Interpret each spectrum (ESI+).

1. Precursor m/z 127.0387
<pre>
• 53.0390 (2) (C4H5+ loss of C2H2O3)
• 55.0183 (2) (C3H3O+ loss of C3H4O2)
• 55.0546 (1) (C4H7+ loss of C2O3)
• 69.0337 (8) (C4H5O+ loss of C2H2O2)
• 71.0494 (2) (C4H7O+ loss of C2O2)
• 81.0336 (12) (C5H5O+ loss of CH2O2)
• 82.0653 (6)
• 83.0492 (1) (C5H7O+ loss of CO2)
• 84.0445 (13)
• 84.9597 (5)
• 85.0285 (2) (C4H5O2+ loss of C2H2O)
• 85.0477 (1)
• 86.0601 (1)
• 86.0966 (1)
• 97.0284 (8) (C5H5O2+ loss of CH2O)
• 99.0441 (2) (C5H7O2+ loss of CO)
• 108.0114 (4)
• 108.0444 (4)
• 109.0284 (29) (C6H5O2+ loss of H2O)
• 110.0600 (3)
• 127.0389 (100) (C6H7O3+ (precursor))
</pre>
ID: The ion is C6H7O3+. Confidence 1.00. Retention time: 0.3 min.

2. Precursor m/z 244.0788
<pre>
• 124.0368 (2) (C4H7NNaO2+ loss of C4H8O4)
• 127.0367 (1) (C4H8NaO3+ loss of C4H7NO3)
• 140.0682 (1) (C5H11NNaO2+ loss of C3H4O4)
• 143.0314 (3) (C4H8NaO4+ loss of C4H7NO2)
• 148.0370 (2)
• 203.0523 (7) (C6H12NaO6+ loss of C2H3N)
• 226.0686 (22) (C8H13NNaO5+ loss of H2O)
• 244.0789 (100) (C8H15NNaO6+ (precursor))
</pre>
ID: Ion C8H15NNaO6+, likely [M+Na]+ of C8H15NO6; structure open. Class: Organooxygen compounds. Confidence 0.99. Retention time: 0.3 min.
Ranked candidates for C8H15NO6 [M+Na]+: N-Acetyl-D-Mannosamine, CC(=O)NC(C=O)C(O)C(O)C(O)CO (0.20); N#CCC(O)C(O)C(O)C(O)C(O)CO (in silico) (0.09); N-acetylglucosamine, CC(=O)NC1C(O)OC(CO)C(O)C1O (0.07); something else (0.64)

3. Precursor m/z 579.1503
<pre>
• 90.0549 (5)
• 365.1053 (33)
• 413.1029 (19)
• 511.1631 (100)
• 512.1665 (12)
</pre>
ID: Unassigned. Retention time: 0.3 min.

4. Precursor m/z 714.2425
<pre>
• 138.0547 (7) (C7H8NO2+)
• 185.0422 (8) (C6H10NaO5+)
• 203.0525 (29) (C6H12NaO6+)
• 208.0580 (22) (C8H11NNaO4+)
• 225.0143 (16)
• 226.0674 (20)
• 388.1211 (76) (C14H23NNaO10+)
• 406.1328 (34)
• 511.1648 (18)
• 534.1773 (3) (C20H33NNaO14+ loss of C6H12O6)
• 550.1753 (6) (C20H33NNaO15+ loss of C6H12O5)
• 568.1852 (68) (C20H35NNaO16+ loss of C6H10O4)
• 569.1877 (6)
• 714.2428 (100) (C26H45NNaO20+ (precursor))
</pre>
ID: Ion C26H45NNaO20+, likely [M+Na]+ of C26H45NO20; structure open. Confidence 0.98. Retention time: 0.3 min.
Ranked candidates for C26H45NO20 [M+Na]+: beta-Galp-(1->4)-[alpha-Fucp-(1->3)]-GlcpNAc-(1->3)-Galp, CC(=O)NC1C(OC2C(O)C(O)OC(CO)C2O)OC(CO)C(OC2OC(CO)C(O)C(O)C2O)C1OC1OC(C)C(O)C(O)C1O (0.06); alpha-Fucp-(1->2)-Galp-(1->3)-GlcpNAc-(1->3)-Galp, CC(=O)NC1C(OC2C(O)C(O)OC(CO)C2O)OC(CO)C(O)C1OC1OC(CO)C(O)C(O)C1OC1OC(C)C(O)C(O)C1O (0.04); something else (0.90)

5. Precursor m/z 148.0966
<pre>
• 56.0499 (56) (C3H6N+ loss of C3H8O3)
• 57.0339 (6) (C3H5O+ loss of C3H9NO2)
• 58.0656 (91) (C3H8N+ loss of C3H6O3)
• 59.0495 (6) (C3H7O+ loss of C3H7NO2)
• 60.0812 (17) (C3H10N+ loss of C3H4O3)
• 61.0845 (11)
• 74.0239 (25) (C2H4NO2+ loss of C4H10O)
• 74.0602 (66) (C3H8NO+ loss of C3H6O2)
• 75.0443 (6) (C3H7O2+ loss of C3H7NO)
• 84.0444 (24) (C4H6NO+ loss of C2H8O2)
• 84.0808 (66) (C5H10N+ loss of CH2O2 + H2O)
• 85.0284 (8) (C4H5O2+ loss of C2H9NO)
• 85.0841 (6)
• 86.0600 (5) (C4H8NO+ loss of C2H6O2)
• 87.0441 (31) (C4H7O2+ loss of C2H7NO)
• 88.0392 (13) (C3H6NO2+ loss of C3H8O)
• 88.0474 (29)
• 88.0757 (8) (C4H10NO+ loss of C2H4O2)
• 102.0549 (100) (C4H8NO2+ loss of C2H6O)
• 102.0913 (95) (C5H12NO+ loss of CH2O2)
• 130.0862 (29) (C6H12NO2+ loss of H2O)
• 148.0967 (22) (C6H14NO3+ (precursor))
</pre>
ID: The ion is C6H14NO3+. Class: Carboxylic acids and derivatives. Confidence 1.00. Retention time: 0.3 min.

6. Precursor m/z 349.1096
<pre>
• 57.0340 (1) (C3H5O+)
• 73.0287 (1) (C3H5O2+)
• 75.0442 (3) (C3H7O2+)
• 85.0285 (1) (C4H5O2+)
• 104.1069 (1)
• 138.0549 (1)
• 140.0679 (1)
• 143.0313 (1) (C4H8NaO4+)
• 169.0472 (1) (C6H10NaO4+ loss of C6H12O6)
• 175.0422 (2)
• 184.0479 (4)
• 185.0419 (1) (C6H10NaO5+ loss of C6H12O5)
• 187.0578 (1) (C6H12NaO5+ loss of C6H10O5)
• 191.0386 (1)
• 193.0354 (1)
• 203.0526 (17) (C6H12NaO6+ loss of C6H10O4)
• 331.0999 (8) (C12H20NaO9+ loss of H2O)
• 349.1109 (100) (C12H22NaO10+ (precursor))
</pre>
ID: Ion C12H22NaO10+, likely [M+Na]+ of C12H22O10; structure open. Confidence 0.99. Retention time: 0.3 min.

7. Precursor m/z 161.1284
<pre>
• 58.0655 (4) (C3H8N+ loss of C4H9NO2)
• 72.0810 (70) (C4H10N+ loss of C3H7NO2)
• 74.0238 (12) (C2H4NO2+ loss of C5H13N)
• 84.9597 (12)
• 98.0599 (9) (C5H8NO+ loss of C2H9NO)
• 100.0756 (6) (C5H10NO+ loss of C2H7NO)
• 100.1120 (5) (C6H14N+ loss of CH3NO2)
• 102.0549 (35) (C4H8NO2+ loss of C3H9N)
• 115.0865 (9) (C5H11N2O+ loss of C2H6O)
• 116.0705 (63) (C5H10NO2+ loss of C2H7N)
• 133.0344 (11)
• 138.0186 (7)
• 144.1018 (100) (C7H14NO2+ loss of NH3)
• 145.1055 (4)
• 161.1283 (24) (C7H17N2O2+ (precursor))
</pre>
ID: The ion is C7H17N2O2+. Confidence 1.00. Retention time: 0.5 min.

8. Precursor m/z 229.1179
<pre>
• 55.0547 (4) (C4H7+ loss of C6H10N2O4)
• 56.9652 (5)
• 69.0701 (5) (C5H9+ loss of C5H8N2O4)
• 70.0654 (55) (C4H8N+ pyrrolinium (proline/pyrrolidine immonium))
• 72.0810 (93) (C4H10N+ valine immonium)
• 84.0445 (77) (C4H6NO+ loss of C6H11NO3)
• 84.9598 (7)
• 86.0965 (69) (C5H12N+ loss of C5H5NO4)
• 116.0706 (96) (C5H10NO2+ loss of C5H7NO2)
• 118.0861 (61) (C5H12NO2+ loss of C5H5NO2)
• 138.0912 (10) (C8H12NO+ loss of C2H5NO3)
• 155.1177 (9) (C8H15N2O+ loss of C2H2O3)
• 183.1127 (100) (C9H15N2O2+ loss of CH2O2)
• 184.1161 (5)
• 201.0066 (5)
• 210.9851 (7)
</pre>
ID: C10H16N2O4, seen as [M+H]+. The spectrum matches Pyroglutamylvaline, CC(C)C(NC(=O)C1CCC(=O)N1)C(=O)O (MSI level 2). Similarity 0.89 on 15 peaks. Retention time: 0.6 min.

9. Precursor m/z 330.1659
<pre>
• 60.0448 (29) (C2H6NO+)
• 69.0701 (4) (C5H9+)
• 84.0444 (19) (C4H6NO+)
• 86.0965 (38) (C5H12N+)
• 88.0392 (7) (C3H6NO2+)
• 89.0597 (9) (C4H9O2+)
• 103.0389 (4) (C4H7O3+)
• 106.0498 (100) (C3H8NO3+)
• 129.0657 (26) (C5H9N2O2+)
• 133.0860 (4)
• 197.1283 (67) (C10H17N2O2+ loss of C4H7NO4)
• 203.0225 (6)
• 225.1231 (7) (C11H17N2O3+ loss of C3H7NO3)
</pre>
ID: The ion is C14H24N3O6+. Class: Carboxylic acids and derivatives. Confidence 1.00. Retention time: 0.7 min.
Ranked candidates: Glu-Leu-Ser, CC(C)CC(NC(=O)C(N)CCC(=O)O)C(=O)NC(CO)C(=O)O as [M+H-H2O]+ (0.12); CC(C)CC(NC(=O)C1CCC(=O)N1)C(=O)NC(CO)C(=O)O as [M+H]+ (in silico) (0.07); Glu-Ile-Ser, CCC(C)C(NC(=O)C(N)CCC(=O)O)C(=O)NC(CO)C(=O)O as [M+H-H2O]+ (0.04); something else (0.77)

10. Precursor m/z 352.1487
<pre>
• 128.0317 (73) (C3H7NNaO3+)
• 219.1108 (21) (C10H16N2NaO2+ loss of C4H7NO4)
• 223.0028 (8)
• 241.0132 (5)
• 247.1050 (39) (C11H16N2NaO3+ loss of C3H7NO3)
• 265.1154 (5) (C11H18N2NaO4+ loss of C3H5NO2)
• 334.1371 (20) (C14H21N3NaO5+ loss of H2O)
• 335.0244 (3)
• 352.1478 (100) (C14H23N3NaO6+ (precursor))
</pre>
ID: Ion C14H23N3NaO6+, likely [M+Na]+ of C14H23N3O6; structure open. Confidence 0.96. Retention time: 0.7 min.

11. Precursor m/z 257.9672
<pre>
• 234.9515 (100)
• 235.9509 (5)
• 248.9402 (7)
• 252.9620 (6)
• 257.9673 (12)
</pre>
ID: Unassigned. Retention time: 1.5 min.

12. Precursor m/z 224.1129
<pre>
• 56.9652 (10)
• 73.0287 (8) (C3H5O2+ loss of C5H13NO4)
• 81.0699 (6) (C6H9+ loss of C2H9NO6)
• 84.9597 (13)
• 103.0389 (49) (C4H7O3+ loss of C4H11NO3)
• 127.0390 (5) (C6H7O3+ loss of C2H11NO3)
• 131.0702 (100) (C6H11O3+ loss of C2H7NO3)
• 136.1120 (5)
• 149.0807 (21) (C6H13O4+ loss of C2H5NO2)
• 155.9744 (16)
• 161.0807 (5) (C7H13O4+ loss of CH5NO2)
• 176.9804 (17)
• 177.9566 (9)
• 179.1175 (8)
• 182.9967 (7)
• 184.9694 (6)
• 195.1493 (7)
• 199.9968 (11)
• 200.9697 (9)
• 201.0074 (25)
• 201.0432 (9)
• 219.0178 (7)
</pre>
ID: Ion C8H18NO6+, likely [M+NH4]+ of C8H14O6; structure open. Class: Carboxylic acids and derivatives. Confidence 0.98. Retention time: 1.6 min.

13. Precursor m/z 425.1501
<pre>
• 57.0339 (4) (C3H5O+)
• 70.0655 (8) (C4H8N+)
• 75.0443 (38) (C3H7O2+)
• 92.0495 (12) (C6H6N+)
• 93.0574 (6)
• 94.0652 (17) (C6H8N+)
• 108.0444 (35) (C6H6NO+)
• 110.0598 (4) (C6H8NO+)
• 116.0706 (5) (C5H10NO2+)
• 118.0649 (4) (C8H8N+)
• 122.0599 (7) (C7H8NO+)
• 124.0394 (14) (C6H6NO2+)
• 124.0869 (32) (C6H10N3+)
• 156.0115 (27) (C6H6NO2S+)
• 160.0754 (4) (C10H10NO+)
• 204.0439 (62)
• 205.0910 (13) (C12H15NS+•)
• 213.1245 (16)
• 238.1075 (16) (C12H16NO4+ loss of C6H9N3O2S)
• 279.0906 (12) (C12H15N4O2S+ loss of C6H10O4)
• 302.0692 (13) (C12H16NO6S+ loss of C6H9N3)
• 425.1480 (100) (C18H25N4O6S+ (precursor))
</pre>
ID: Ion C18H25N4O6S+, likely [M+H]+ of C18H24N4O6S; structure open. Confidence 0.90. Retention time: 2.2 min.
Ranked candidates for C18H24N4O6S [M+H]+: Cc1cc(C)nc(NS(=O)(=O)c2ccc(NC3OC(C)C(O)C(O)C3O)cc2)n1 (in silico) (0.21); something else (0.79)

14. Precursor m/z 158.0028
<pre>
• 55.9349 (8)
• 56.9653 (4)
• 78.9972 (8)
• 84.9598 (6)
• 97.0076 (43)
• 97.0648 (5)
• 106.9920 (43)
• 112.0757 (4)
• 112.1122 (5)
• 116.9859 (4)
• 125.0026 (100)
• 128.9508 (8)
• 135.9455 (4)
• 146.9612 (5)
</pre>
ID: No confident match or formula. Retention time: 2.4 min.

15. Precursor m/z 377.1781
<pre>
• 70.0654 (2)
• 81.0701 (7) (C6H9+)
• 89.0596 (3) (C4H9O2+)
• 98.9754 (3)
• 113.9638 (13)
• 116.9859 (3)
• 131.9743 (5)
• 134.9960 (2)
• 167.9741 (5)
• 187.9463 (6)
• 205.9577 (3)
• 214.9538 (2)
• 215.0589 (2)
• 227.2009 (5)
• 243.0881 (3)
• 261.1301 (4) (C10H22NaO6+ loss of C5H8O3)
• 305.1564 (34) (C12H26NaO7+ loss of C3H4O2)
• 306.1600 (4)
• 317.0694 (3)
• 319.1363 (21) (C12H24NaO8+ loss of C3H6O)
• 345.1540 (2)
• 377.1785 (100) (C15H30NaO9+ (precursor))
</pre>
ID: Ion C15H30NaO9+, likely [M+Na]+ of C15H30O9; structure open. Confidence 0.93. Retention time: 2.5 min.
Ranked candidates for C15H30O9 [M+Na]+: O=C(O)CCOCCOCCOCCOCCOCCOCCO (0.13); something else (0.87)

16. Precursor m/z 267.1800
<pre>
• 73.0287 (34) (C3H5O2+ loss of C9H22O4)
• 73.0651 (74) (C4H9O+ loss of C8H18O5)
• 87.0440 (6) (C4H7O2+ loss of C8H20O4)
• 89.0598 (100) (C4H9O2+ loss of C8H18O4)
• 103.0756 (7) (C5H11O2+ loss of C7H16O4)
• 117.0910 (74) (C6H13O2+ loss of C6H14O4)
• 133.0860 (34)
• 161.1170 (7) (C8H17O3+ loss of C4H10O3)
• 177.1121 (4) (C8H17O4+ loss of C4H10O2)
• 209.1149 (5)
• 244.9365 (6)
• 267.1838 (5)
</pre>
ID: The ion is C12H27O6+. Confidence 1.00. Retention time: 2.5 min.

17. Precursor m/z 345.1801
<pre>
• 86.0965 (6) (C5H12N+)
• 89.0597 (13)
• 133.0858 (8)
• 212.1072 (15) (C14H14NO+ loss of C5H11NO3)
• 224.1077 (6) (C15H14NO+ loss of C4H11NO3)
• 225.1154 (5)
• 226.1091 (4)
• 236.1072 (6) (C16H14NO+ loss of C3H11NO3)
• 239.1177 (38) (C15H15N2O+ loss of C4H10O3)
• 240.1014 (36) (C15H14NO2+ loss of C4H11NO2)
• 240.1382 (18) (C16H18NO+ loss of C3H7NO3)
• 254.1168 (7) (C16H16NO2+ loss of C3H9NO2)
• 268.1329 (100) (C17H18NO2+ loss of C2H7NO2)
• 269.1359 (7)
• 271.1434 (6) (C16H19N2O2+ loss of C3H6O2)
• 281.1031 (5)
• 281.1285 (9) (C17H17N2O2+ loss of C2H8O2)
• 282.1118 (40) (C17H16NO3+ loss of C2H9NO)
• 299.1390 (24) (C17H19N2O3+ loss of C2H6O)
• 310.1428 (15) (C19H20NO3+ loss of H2O + NH3)
• 328.1541 (7) (C19H22NO4+ loss of NH3)
• 345.1823 (21) (C19H25N2O4+ (precursor))
</pre>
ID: The ion is C19H25N2O4+. Confidence 0.98. Retention time: 2.8 min.

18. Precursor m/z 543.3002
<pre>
• 69.0338 (17) (C4H5O+)
• 73.0286 (7) (C3H5O2+)
• 83.0493 (10) (C5H7O+)
• 87.0441 (39) (C4H7O2+)
• 89.0597 (100) (C4H9O2+)
• 95.0491 (4) (C6H7O+)
• 99.0440 (37) (C5H7O2+)
• 111.0440 (19) (C6H7O2+)
• 125.0597 (9) (C7H9O2+)
• 129.0545 (4) (C6H9O3+)
• 131.0703 (6) (C6H11O3+)
• 133.0859 (49)
• 137.0597 (4) (C8H9O2+)
• 155.0702 (18) (C8H11O3+)
• 173.0809 (6) (C8H13O4+)
• 177.1120 (8) (C8H17O4+)
• 271.1299 (20)
</pre>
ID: The ion is C24H47O13+. Confidence 0.97. Retention time: 2.8 min.

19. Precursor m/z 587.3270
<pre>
• 69.0338 (14) (C4H5O+)
• 73.0286 (5) (C3H5O2+)
• 83.0492 (8) (C5H7O+)
• 87.0441 (37) (C4H7O2+)
• 89.0597 (100) (C4H9O2+)
• 95.0491 (4) (C6H7O+)
• 99.0440 (33) (C5H7O2+)
• 111.0440 (18) (C6H7O2+)
• 125.0597 (8) (C7H9O2+)
• 129.0546 (4) (C6H9O3+)
• 131.0703 (6) (C6H11O3+)
• 133.0859 (51)
• 137.0597 (4) (C8H9O2+)
• 155.0702 (16) (C8H11O3+)
• 173.0807 (6) (C8H13O4+)
• 177.1122 (8) (C8H17O4+)
• 293.1427 (24)
</pre>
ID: The ion is C26H51O14+. Confidence 0.97. Retention time: 2.9 min.

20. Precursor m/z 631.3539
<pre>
• 69.0338 (13) (C4H5O+)
• 73.0287 (5) (C3H5O2+)
• 83.0492 (8) (C5H7O+)
• 87.0441 (34) (C4H7O2+)
• 89.0597 (100) (C4H9O2+)
• 99.0440 (30) (C5H7O2+)
• 111.0440 (15) (C6H7O2+)
• 125.0597 (8) (C7H9O2+)
• 129.0545 (4) (C6H9O3+)
• 131.0703 (5) (C6H11O3+)
• 133.0859 (50)
• 137.0597 (4) (C8H9O2+)
• 155.0702 (18) (C8H11O3+)
• 173.0808 (5) (C8H13O4+)
• 177.1121 (9) (C8H17O4+)
• 315.1555 (8)
</pre>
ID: The ion is C28H55O15+. Confidence 0.93. Retention time: 3.0 min.

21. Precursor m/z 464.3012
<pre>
• 76.0395 (22) (C2H6NO2+)
• 95.0854 (8)
• 157.1010 (10) (C12H13+)
• 158.0811 (10) (C7H12NO3+)
• 183.1167 (9) (C14H15+)
• 197.1322 (9) (C15H17+)
• 199.1479 (16) (C15H19+)
• 209.1323 (24) (C16H17+)
• 225.1634 (9) (C17H21+)
• 227.1429 (32) (C16H19O+)
• 235.1479 (24) (C18H19+)
• 243.1376 (17)
• 253.1582 (20) (C18H21O+)
• 307.2409 (17) (C23H31+ loss of C3H11NO6)
• 317.2257 (43) (C24H29+ loss of C2H13NO6)
• 335.2363 (100) (C24H31O+ loss of C2H11NO5)
• 336.2397 (11)
• 353.2473 (40) (C24H33O2+ loss of C2H9NO4)
• 371.2577 (9)
• 410.2686 (24) (C26H36NO3+ loss of 3 H2O)
• 428.2791 (29) (C26H38NO4+ loss of 2 H2O)
• 446.2897 (22) (C26H40NO5+ loss of H2O)
</pre>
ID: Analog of glycocholic acid (CC(CCC(O)=NCC(=O)O)C1CCC2C3C(O)CC4CC(O)CCC4(C)C3CC(O)C12C); mass difference -2.0157, -H2. Likely C26H41NO6, observed as [M+H]+. Probably two fewer hydrogens (one more ring or double bond); the site is not known. The link is tentative. Retention time: 4.2 min.

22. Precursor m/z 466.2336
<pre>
• 89.0598 (10)
• 133.0857 (4)
• 299.1383 (100) (C17H19N2O3+ loss of C9H13NO2)
• 300.1416 (8)
• 406.2134 (5) (C24H28N3O3+ loss of C2H4O2)
• 466.2337 (78) (C26H32N3O5+ (precursor))
</pre>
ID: The ion is C26H32N3O5+. Confidence 0.97. Retention time: 4.2 min.

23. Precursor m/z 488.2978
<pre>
• 67.0545 (1) (C5H7+)
• 73.0286 (6) (C3H5O2+)
• 73.0649 (1) (C4H9O+)
• 80.0544 (2)
• 81.0699 (2) (C6H9+)
• 87.0441 (4) (C4H7O2+)
• 89.0597 (19)
• 97.1013 (2) (C7H13+)
• 99.0437 (1) (C5H7O2+)
• 102.0675 (2)
• 107.0854 (1) (C8H11+)
• 124.0805 (1)
• 125.0960 (2) (C8H13O+)
• 133.0858 (10)
• 166.0903 (1)
• 177.1120 (4)
• 215.1278 (9) (C11H19O4+)
• 383.2137 (1)
• 413.2655 (4) (C24H38NaO4+ loss of C2H5NO2)
• 470.2897 (1) (C26H41NNaO5+ loss of H2O)
• 471.2675 (1)
• 488.2980 (100) (C26H43NNaO6+ (precursor))
</pre>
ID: Ion C26H43NNaO6+, likely [M+Na]+ of C26H43NO6; structure open. Confidence 0.91. Retention time: 4.3 min.

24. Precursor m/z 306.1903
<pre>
• 57.0340 (12) (C3H5O+)
• 67.0546 (11) (C5H7+)
• 69.0701 (12) (C5H9+)
• 81.0700 (25) (C6H9+)
• 85.0648 (7) (C5H9O+)
• 91.0540 (11) (C7H7+)
• 93.0698 (10) (C7H9+)
• 95.0855 (8) (C7H11+)
• 99.0440 (7) (C5H7O2+)
• 105.0697 (11) (C8H9+)
• 107.0856 (26) (C8H11+ loss of C6H17NO6)
• 109.1012 (68) (C8H13+ loss of C6H15NO6)
• 113.0597 (10) (C6H9O2+ loss of C8H19NO4)
• 123.1166 (25) (C9H15+ loss of C5H13NO6)
• 127.0751 (6) (C7H11O2+ loss of C7H17NO4)
• 133.1011 (92)
• 151.1117 (100) (C10H15O+ loss of C4H13NO5)
• 168.1100 (6)
• 169.1223 (85) (C10H17O2+ loss of C4H11NO4)
• 186.1213 (7)
• 199.1325 (14) (C11H19O3+ loss of C3H9NO3)
• 229.1436 (40) (C12H21O4+ loss of C2H7NO2)
</pre>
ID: Ion C14H28NO6+, likely [M+NH4]+ of C14H24O6; structure open. Confidence 0.97. Retention time: 4.4 min.

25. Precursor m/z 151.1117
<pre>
• 67.0545 (18) (C5H7+ loss of C5H8O)
• 69.0702 (73) (C5H9+ loss of C5H6O)
• 71.0494 (20) (C4H7O+ loss of C6H8)
• 79.0543 (36) (C6H7+ loss of C4H8O)
• 81.0700 (49) (C6H9+ loss of C4H6O)
• 88.0231 (24)
• 91.0541 (23) (C7H7+ loss of C3H8O)
• 93.0698 (100) (C7H9+ loss of C3H6O)
• 95.0491 (41) (C6H7O+ loss of C4H8)
• 95.0854 (20) (C7H11+ loss of C3H4O)
• 100.0243 (50)
• 105.0032 (24)
• 105.0698 (24) (C8H9+ loss of C2H6O)
• 107.0854 (36) (C8H11+ loss of C2H4O)
• 109.0648 (28) (C7H9O+ loss of C3H6)
• 109.1012 (51) (C8H13+ loss of C2H2O)
• 118.0349 (16)
• 123.1167 (10) (C9H15+ loss of CO)
• 128.0192 (92)
• 133.1012 (16)
• 146.0298 (15)
• 151.1118 (77) (C10H15O+ (precursor))
</pre>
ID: The ion is C10H15O+. Confidence 1.00. Retention time: 4.4 min.

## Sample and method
Organism or sample type: Homo sapiens
Instrument: Q Exactive
Study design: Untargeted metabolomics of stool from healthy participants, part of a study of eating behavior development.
Sample: clinical group: healthy; method: C18 RP-UHPLC, Q Exactive, positive mode; material: stool; extract: ethanol-water (9:1)
Project: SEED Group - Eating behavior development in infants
